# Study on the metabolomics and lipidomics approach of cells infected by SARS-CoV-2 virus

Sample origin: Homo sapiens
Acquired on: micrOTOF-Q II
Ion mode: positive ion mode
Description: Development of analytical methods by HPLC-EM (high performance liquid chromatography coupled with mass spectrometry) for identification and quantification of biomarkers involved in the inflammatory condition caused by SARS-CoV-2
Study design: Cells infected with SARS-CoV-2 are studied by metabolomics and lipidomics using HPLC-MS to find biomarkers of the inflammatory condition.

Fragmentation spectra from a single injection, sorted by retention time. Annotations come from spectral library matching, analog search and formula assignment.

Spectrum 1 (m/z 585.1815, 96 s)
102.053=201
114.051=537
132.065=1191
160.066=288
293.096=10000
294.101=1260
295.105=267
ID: Ion formula C20H33N4O16+; adduct and structure open. Likely class: Carboxylic acids and derivatives. Confidence 0.98.
Assigned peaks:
m/z 132.065 C5H10NO3+
m/z 293.096 C10H17N2O8+

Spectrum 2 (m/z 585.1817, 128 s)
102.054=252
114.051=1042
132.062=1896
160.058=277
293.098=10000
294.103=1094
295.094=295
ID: Ion formula C20H33N4O16+; adduct and structure open. Likely class: Carboxylic acids and derivatives. Confidence 0.98.
Assigned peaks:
m/z 293.098 C10H17N2O8+

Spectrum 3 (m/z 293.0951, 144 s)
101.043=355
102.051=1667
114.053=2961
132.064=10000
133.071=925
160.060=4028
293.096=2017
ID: Putatively EDTA (C10H16N2O8, [M+H]+): O=C(O)CN(CCN(CC(=O)O)CC(=O)O)CC(=O)O. Compound class: Organic acids and derivatives > Carboxylic acids and derivatives.
Assigned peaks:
m/z 132.064 C5H10NO3+ (C5H7NO5 lost)
m/z 160.060 C6H10NO4+ (C4H7NO4 lost)
m/z 293.096 C10H17N2O8+ (precursor)

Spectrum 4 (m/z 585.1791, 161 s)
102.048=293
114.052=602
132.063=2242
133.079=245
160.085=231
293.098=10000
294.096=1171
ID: No confident match or formula.

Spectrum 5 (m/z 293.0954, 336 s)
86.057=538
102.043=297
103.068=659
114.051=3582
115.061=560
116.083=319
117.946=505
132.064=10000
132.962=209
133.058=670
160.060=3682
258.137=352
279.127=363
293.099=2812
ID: [M+H]+ of C10H16N2O8: EDTA, O=C(O)CN(CCN(CC(=O)O)CC(=O)O)CC(=O)O. Likely class: Carboxylic acids and derivatives. Confidence 0.91.
Assigned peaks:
m/z 132.064 C5H10NO3+ (C5H7NO5 lost)
m/z 160.060 C6H10NO4+ (C4H7NO4 lost)
m/z 293.099 C10H17N2O8+ (precursor)
Ranked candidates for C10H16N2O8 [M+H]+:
EDTA, O=C(O)CN(CCN(CC(=O)O)CC(=O)O)CC(=O)O (91%)
other (9%)

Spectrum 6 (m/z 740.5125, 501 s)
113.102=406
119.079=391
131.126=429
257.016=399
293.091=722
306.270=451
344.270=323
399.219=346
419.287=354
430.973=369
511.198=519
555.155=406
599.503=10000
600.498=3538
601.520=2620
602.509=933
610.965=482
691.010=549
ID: phosphatidylethanolamine; PE 36:4; C41H74NO8P; [M+H]+.
Assigned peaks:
m/z 293.091 C15H18O4P+
m/z 599.503 C39H67O4+ (C2H8NO4P lost)
m/z 600.498 C38H66NO4+ (C3H9O4P lost)
m/z 602.509 C38H68NO4+ (C3H7O4P lost)

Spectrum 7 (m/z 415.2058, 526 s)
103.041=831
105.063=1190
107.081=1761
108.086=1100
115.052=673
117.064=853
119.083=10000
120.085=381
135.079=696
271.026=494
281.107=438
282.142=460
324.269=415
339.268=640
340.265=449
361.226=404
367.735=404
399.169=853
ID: Ion formula C22H32NaO6+; adduct and structure open. Confidence 0.98.
Assigned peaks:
m/z 135.079 C9H11O+

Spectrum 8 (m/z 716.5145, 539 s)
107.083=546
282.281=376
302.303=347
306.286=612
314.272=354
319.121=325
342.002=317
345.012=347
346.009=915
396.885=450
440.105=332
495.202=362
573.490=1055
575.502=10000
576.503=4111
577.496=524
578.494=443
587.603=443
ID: PE 34:2, C39H74NO8P, [M+H]+; phosphatidylethanolamine by its class-specific fragments.
Assigned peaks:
m/z 575.502 C37H67O4+ (C2H8NO4P lost)

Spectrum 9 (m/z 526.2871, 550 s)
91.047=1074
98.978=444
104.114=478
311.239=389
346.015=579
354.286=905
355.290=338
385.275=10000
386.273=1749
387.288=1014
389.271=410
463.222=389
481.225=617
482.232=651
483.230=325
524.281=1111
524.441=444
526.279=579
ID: LPE 22:6, C27H44NO7P, [M+H]+; lysophosphatidylethanolamine by its class-specific fragments.
Assigned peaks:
m/z 387.288 C25H39O3+ (C2H6NO4P lost)

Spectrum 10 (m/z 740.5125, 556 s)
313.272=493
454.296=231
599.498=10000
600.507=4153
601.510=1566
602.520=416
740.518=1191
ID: [M+H]+ of PE 36:4, C41H74NO8P (rule-based lipid annotation).
Assigned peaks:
m/z 313.272 C19H37O3+
m/z 599.498 C39H67O4+ (C2H8NO4P lost)
m/z 600.507 C35H71NO4P+ (C6H4O4 lost)
m/z 740.518 C41H75NO8P+ (precursor)

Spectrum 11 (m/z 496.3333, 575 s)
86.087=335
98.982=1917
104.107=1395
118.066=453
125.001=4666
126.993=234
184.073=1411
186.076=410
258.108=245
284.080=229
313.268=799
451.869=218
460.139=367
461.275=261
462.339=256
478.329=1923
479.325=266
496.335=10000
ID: LPC 16:0, C24H50NO7P, [M+H]+; lysophosphatidylcholine by its class-specific fragments.
Assigned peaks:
m/z 184.073 C5H15NO4P+
m/z 258.108 C8H21NO6P+
m/z 478.329 C24H49NO6P+ (H2O lost)
m/z 496.335 C24H51NO7P+ (precursor)

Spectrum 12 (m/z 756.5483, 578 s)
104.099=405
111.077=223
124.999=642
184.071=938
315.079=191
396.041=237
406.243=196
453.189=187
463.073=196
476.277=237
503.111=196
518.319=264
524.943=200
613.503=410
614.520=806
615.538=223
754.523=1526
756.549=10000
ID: Fragments are those of a phosphatidylcholine. Mass fits PC 34:3, C42H78NO8P, as [M+H]+.
Assigned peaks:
m/z 124.999 C2H6O4P+
m/z 184.071 C5H15NO4P+
m/z 476.277 C23H43NO7P+
m/z 518.319 C26H49NO7P+
m/z 614.520 C36H73NO4P+ (C6H6O4 lost)
m/z 756.549 C42H79NO8P+ (precursor)
